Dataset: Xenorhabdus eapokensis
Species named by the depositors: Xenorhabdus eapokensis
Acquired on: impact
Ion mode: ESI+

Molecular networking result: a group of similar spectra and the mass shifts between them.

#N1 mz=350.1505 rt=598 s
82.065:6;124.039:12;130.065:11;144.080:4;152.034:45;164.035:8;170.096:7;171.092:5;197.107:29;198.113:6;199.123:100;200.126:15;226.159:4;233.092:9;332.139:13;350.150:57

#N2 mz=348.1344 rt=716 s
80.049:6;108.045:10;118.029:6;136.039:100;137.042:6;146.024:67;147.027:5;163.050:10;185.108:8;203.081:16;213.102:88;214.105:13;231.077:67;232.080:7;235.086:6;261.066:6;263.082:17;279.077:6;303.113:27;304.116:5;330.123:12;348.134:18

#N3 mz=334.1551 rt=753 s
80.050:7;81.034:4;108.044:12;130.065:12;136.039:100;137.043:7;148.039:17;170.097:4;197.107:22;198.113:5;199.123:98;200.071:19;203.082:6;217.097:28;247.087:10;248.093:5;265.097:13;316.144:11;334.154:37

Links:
N3 to N1: +15.995, +O
N3 to N2: +13.979, +O -H2

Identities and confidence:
N3: Formula C20H19N3O2, ion [M+H]+. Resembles Tilivalline (O=C1c2cccc(O)c2NC(c2c[nH]c3ccccc23)C2CCCN12) but not peak for peak; possibly an isomer. Belongs to Organoheterocyclic compounds > Benzodiazepines.
N1: Level 3: related to the [M+H]+ ion of Tilivalline, O=C1c2cccc(O)c2NC(c2c[nH]c3ccccc23)C2CCCN12, with +O (+15.9949 Da). That gives C20H19N3O3 ([M+H]+). The link is tentative.
N2: N3 +O -H2, so C20H17N3O3 as [M+H]+; structure inferred from the neighbour only. Probably CH2 oxidized to a carbonyl; the site is not known.
